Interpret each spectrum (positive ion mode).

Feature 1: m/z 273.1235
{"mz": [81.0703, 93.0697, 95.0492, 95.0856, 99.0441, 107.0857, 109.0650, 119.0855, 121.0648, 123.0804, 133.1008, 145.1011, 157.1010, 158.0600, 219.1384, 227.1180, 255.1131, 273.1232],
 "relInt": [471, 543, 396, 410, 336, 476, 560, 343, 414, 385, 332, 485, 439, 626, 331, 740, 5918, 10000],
 "ion": ["C6H9+ (loss of C9H8N2O3)", "C7H9+ (loss of C8H8N2O3)", "C6H7O+ (loss of C9H10N2O2)", "C7H11+ (loss of C8H6N2O3)", "C5H7O2+ (loss of C10H10N2O)", "C8H11+ (loss of C7H6N2O3)", "C7H9O+ (loss of C8H8N2O2)", "C9H11+ (loss of C6H6N2O3)", "C8H9O+ (loss of C7H8N2O2)", "C8H11O+ (loss of C7H6N2O2)", "", "", "C12H13+ (loss of C3H4N2O3)", "C10H8NO+ (loss of C5H9NO2)", "", "C14H15N2O+ (loss of CH2O2)", "C15H15N2O2+ (loss of H2O)", "C15H17N2O3+ (precursor)"]}
Identity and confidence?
Composition C15H17N2O3+; not identified further. It comes off at 237 s.

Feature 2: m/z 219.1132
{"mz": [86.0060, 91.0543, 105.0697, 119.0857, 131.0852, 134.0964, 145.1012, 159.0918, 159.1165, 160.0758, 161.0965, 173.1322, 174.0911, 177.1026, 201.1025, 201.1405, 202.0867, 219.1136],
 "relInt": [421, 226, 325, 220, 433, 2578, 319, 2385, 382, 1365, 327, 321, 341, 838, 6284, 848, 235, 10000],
 "ion": ["", "", "C8H9+ (loss of C4H6N2O2)", "", "C10H11+ (loss of C2H4N2O2)", "C9H12N+ (loss of C3H3NO2)", "", "C10H11N2+ (loss of C2H4O2)", "", "C10H10NO+ (loss of C2H5NO)", "", "", "C11H12NO+ (loss of CH3NO)", "C10H13N2O+ (loss of C2H2O)", "C12H13N2O+ (loss of H2O)", "", "", "C12H15N2O2+ (precursor)"]}
Annotation?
Likely formula C12H14N2O2 ([M+H]+, ion C12H15N2O2+). It comes off at 239 s.

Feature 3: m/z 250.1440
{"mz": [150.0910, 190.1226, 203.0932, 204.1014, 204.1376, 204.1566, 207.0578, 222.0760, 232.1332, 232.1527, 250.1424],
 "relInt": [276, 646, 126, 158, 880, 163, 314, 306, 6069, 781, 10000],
 "ion": ["C9H12NO+ (loss of C5H8O2)", "C12H16NO+ (loss of C2H4O2)", "", "", "C13H18NO+ (loss of CH2O2)", "", "", "", "C14H18NO2+ (loss of H2O)", "", "C14H20NO3+ (precursor)"]}
What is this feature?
Composition C14H20NO3+; not identified further. It comes off at 238 s.

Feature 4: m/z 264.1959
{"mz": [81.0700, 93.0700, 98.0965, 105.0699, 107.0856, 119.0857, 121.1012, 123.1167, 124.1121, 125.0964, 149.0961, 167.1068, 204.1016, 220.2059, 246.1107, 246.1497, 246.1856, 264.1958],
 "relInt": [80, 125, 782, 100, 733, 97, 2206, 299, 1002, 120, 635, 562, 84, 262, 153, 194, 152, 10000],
 "ion": ["", "C7H9+ (loss of C9H17NO2)", "C6H12N+ (loss of C10H14O2)", "C8H9+ (loss of C8H17NO2)", "C8H11+ (loss of C8H15NO2)", "C9H11+ (loss of C7H15NO2)", "", "C9H15+ (loss of C7H11NO2)", "C8H14N+ (loss of C8H12O2)", "C8H13O+ (loss of C8H13NO)", "C10H13O+ (loss of C6H13NO)", "C10H15O2+ (loss of C6H11N)", "", "C15H26N+ (loss of CO2)", "", "", "C16H24NO+ (loss of H2O)", "C16H26NO2+ (precursor)"]}
What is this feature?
Composition C16H26NO2+; not identified further. It comes off at 243 s.

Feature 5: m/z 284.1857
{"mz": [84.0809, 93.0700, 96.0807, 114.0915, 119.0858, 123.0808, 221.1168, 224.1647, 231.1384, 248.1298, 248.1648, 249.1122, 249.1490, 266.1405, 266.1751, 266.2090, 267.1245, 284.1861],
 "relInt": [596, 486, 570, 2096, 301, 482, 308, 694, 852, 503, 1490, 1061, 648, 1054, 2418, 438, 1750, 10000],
 "ion": ["C5H10N+", "C7H9+ (loss of C8H17NO4)", "C6H10N+ (loss of C9H16O4)", "C6H12NO+ (loss of C9H14O3)", "C9H11+ (loss of C6H15NO4)", "C8H11O+ (loss of C7H15NO3)", "C13H17O3+ (loss of C2H9NO)", "C13H22NO2+ (loss of C2H4O2)", "C15H19O2+ (loss of 2 H2O + NH3)", "", "C15H22NO2+ (loss of 2 H2O)", "", "C15H21O3+ (loss of H2O + NH3)", "", "C15H24NO3+ (loss of H2O)", "", "", "C15H26NO4+ (precursor)"]}
Annotation?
Composition C15H26NO4+; not identified further. It comes off at 237 s.

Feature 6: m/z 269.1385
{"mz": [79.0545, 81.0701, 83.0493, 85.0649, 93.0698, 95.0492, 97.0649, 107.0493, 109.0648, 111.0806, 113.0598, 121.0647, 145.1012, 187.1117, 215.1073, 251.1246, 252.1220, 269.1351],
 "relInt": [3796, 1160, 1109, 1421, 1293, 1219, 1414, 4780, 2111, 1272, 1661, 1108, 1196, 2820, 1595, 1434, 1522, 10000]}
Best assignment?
Unknown. It comes off at 232 s.

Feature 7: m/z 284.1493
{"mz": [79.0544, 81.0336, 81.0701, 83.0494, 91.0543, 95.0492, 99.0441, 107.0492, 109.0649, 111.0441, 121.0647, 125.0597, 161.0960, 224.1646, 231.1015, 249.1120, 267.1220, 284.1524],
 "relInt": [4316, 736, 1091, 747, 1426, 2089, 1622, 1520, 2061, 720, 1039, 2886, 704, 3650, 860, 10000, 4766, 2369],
 "ion": ["C6H7+", "C5H5O+", "C6H9+", "C5H7O+", "C7H7+ (loss of C7H15NO5)", "C6H7O+ (loss of C8H15NO4)", "C5H7O2+ (loss of C9H15NO3)", "C7H7O+ (loss of C7H15NO4)", "C7H9O+ (loss of C7H13NO4)", "C6H7O2+ (loss of C8H15NO3)", "C8H9O+ (loss of C6H13NO4)", "C7H9O2+ (loss of C7H13NO3)", "C11H13O+ (loss of C3H9NO4)", "", "C14H15O3+ (loss of 2 H2O + NH3)", "C14H17O4+ (loss of H2O + NH3)", "C14H19O5+ (loss of NH3)", "C14H22NO5+ (precursor)"]}
What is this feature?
Composition C14H22NO5+; not identified further. It comes off at 241 s.

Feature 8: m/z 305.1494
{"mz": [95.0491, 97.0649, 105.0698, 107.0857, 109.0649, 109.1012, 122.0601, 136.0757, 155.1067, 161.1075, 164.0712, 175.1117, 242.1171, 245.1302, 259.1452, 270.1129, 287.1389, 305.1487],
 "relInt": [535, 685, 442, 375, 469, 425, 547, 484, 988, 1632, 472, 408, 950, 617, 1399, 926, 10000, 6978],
 "ion": ["C6H7O+", "C6H9O+", "C8H9+", "", "C7H9O+ (loss of C9H12N2O3)", "C8H13+ (loss of C8H8N2O4)", "C7H8NO+ (loss of C9H13NO3)", "C8H10NO+ (loss of C8H11NO3)", "C9H15O2+ (loss of C7H6N2O2)", "C10H13N2+ (loss of C6H8O4)", "C9H10NO2+ (loss of C7H11NO2)", "C12H15O+ (loss of C4H6N2O3)", "C15H16NO2+ (loss of CH5NO2)", "", "C15H19N2O2+ (loss of CH2O2)", "C16H16NO3+ (loss of H2O + NH3)", "C16H19N2O3+ (loss of H2O)", "C16H21N2O4+ (precursor)"]}
What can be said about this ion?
Composition C16H21N2O4+; not identified further. It comes off at 233 s.

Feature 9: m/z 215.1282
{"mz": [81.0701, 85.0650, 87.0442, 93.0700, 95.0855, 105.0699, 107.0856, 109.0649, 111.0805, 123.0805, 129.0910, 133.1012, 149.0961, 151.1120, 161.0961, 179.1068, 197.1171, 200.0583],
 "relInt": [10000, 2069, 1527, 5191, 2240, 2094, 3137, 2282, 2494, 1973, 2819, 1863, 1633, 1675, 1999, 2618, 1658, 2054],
 "ion": ["C6H9+ (loss of C5H10O4)", "C5H9O+ (loss of C6H10O3)", "C4H7O2+ (loss of C7H12O2)", "C7H9+ (loss of C4H10O4)", "C7H11+ (loss of C4H8O4)", "C8H9+ (loss of C3H10O4)", "C8H11+ (loss of C3H8O4)", "C7H9O+ (loss of C4H10O3)", "C7H11O+ (loss of C4H8O3)", "C8H11O+ (loss of C3H8O3)", "C7H13O2+ (loss of C4H6O2)", "", "C10H13O+ (loss of CH6O3)", "C10H15O+ (loss of CH2O2 + H2O)", "C11H13O+ (loss of 3 H2O)", "C11H15O2+ (loss of 2 H2O)", "C11H17O3+ (loss of H2O)", ""]}
What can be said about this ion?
Composition C11H19O4+; not identified further. It comes off at 235 s.

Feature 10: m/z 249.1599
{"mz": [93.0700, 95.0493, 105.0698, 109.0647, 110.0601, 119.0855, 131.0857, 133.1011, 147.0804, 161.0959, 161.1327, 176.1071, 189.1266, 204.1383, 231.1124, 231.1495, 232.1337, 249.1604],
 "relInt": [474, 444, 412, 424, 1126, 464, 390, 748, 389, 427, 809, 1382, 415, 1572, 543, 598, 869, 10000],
 "ion": ["C7H9+ (loss of C7H12N2O2)", "C6H7O+ (loss of C8H14N2O)", "C8H9+ (loss of C6H12N2O2)", "C7H9O+ (loss of C7H12N2O)", "C6H8NO+ (loss of C8H13NO)", "C9H11+ (loss of C5H10N2O2)", "C10H11+ (loss of C4H10N2O2)", "", "C10H11O+ (loss of C4H10N2O)", "C11H13O+ (loss of C3H8N2O)", "C12H17+ (loss of C2H4N2O2)", "C11H14NO+ (loss of C3H7NO)", "C13H17O+ (loss of CH4N2O)", "C13H18NO+ (loss of CH3NO)", "", "C14H19N2O+ (loss of H2O)", "C14H18NO2+ (loss of NH3)", "C14H21N2O2+ (precursor)"]}
Which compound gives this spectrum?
Ion formula probably C14H21N2O2+. It comes off at 234 s.

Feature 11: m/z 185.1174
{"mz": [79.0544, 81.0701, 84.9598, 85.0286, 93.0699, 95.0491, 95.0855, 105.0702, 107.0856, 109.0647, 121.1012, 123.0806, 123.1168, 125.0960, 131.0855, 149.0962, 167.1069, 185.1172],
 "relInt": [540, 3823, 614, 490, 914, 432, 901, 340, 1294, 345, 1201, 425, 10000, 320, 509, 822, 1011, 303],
 "ion": ["C6H7+ (loss of C4H10O3)", "C6H9+ (loss of C4H8O3)", "", "C4H5O2+ (loss of C6H12O)", "C7H9+ (loss of C3H8O3)", "C6H7O+ (loss of C4H10O2)", "C7H11+ (loss of C3H6O3)", "", "C8H11+ (loss of C2H6O3)", "", "", "C8H11O+ (loss of C2H6O2)", "C9H15+ (loss of CH2O3)", "", "C10H11+ (loss of 3 H2O)", "C10H13O+ (loss of 2 H2O)", "C10H15O2+ (loss of H2O)", "C10H17O3+ (precursor)"]}
What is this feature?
Likely formula C10H16O3 ([M+H]+, ion C10H17O3+). It comes off at 238 s.

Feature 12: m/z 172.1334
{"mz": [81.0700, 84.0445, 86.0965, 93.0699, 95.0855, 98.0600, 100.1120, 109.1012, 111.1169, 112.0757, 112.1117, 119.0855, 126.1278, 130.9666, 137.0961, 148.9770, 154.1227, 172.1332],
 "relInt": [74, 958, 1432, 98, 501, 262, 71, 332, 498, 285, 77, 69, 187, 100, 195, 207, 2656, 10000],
 "ion": ["", "C4H6NO+ (loss of C5H12O)", "C5H12N+ (loss of C4H6O2)", "", "C7H11+ (loss of C2H7NO2)", "C5H8NO+ (loss of C4H10O)", "", "C8H13+ (loss of CH5NO2)", "C8H15+ (loss of CH3NO2)", "C6H10NO+ (loss of C3H8O)", "", "", "C8H16N+ (loss of CH2O2)", "", "C9H13O+ (loss of H2O + NH3)", "", "C9H16NO+ (loss of H2O)", "C9H18NO2+ (precursor)"]}
Which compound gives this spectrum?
Likely formula C9H17NO2 ([M+H]+, ion C9H18NO2+). It comes off at 242 s.

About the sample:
Source given for the study: environmental samples
Instrument: Q Exactive
Preparation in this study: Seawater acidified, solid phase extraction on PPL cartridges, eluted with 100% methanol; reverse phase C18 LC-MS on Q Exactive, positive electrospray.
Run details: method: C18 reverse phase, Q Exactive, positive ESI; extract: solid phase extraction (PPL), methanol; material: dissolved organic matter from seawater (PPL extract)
Study: Lab ETNP 2017 and 2018
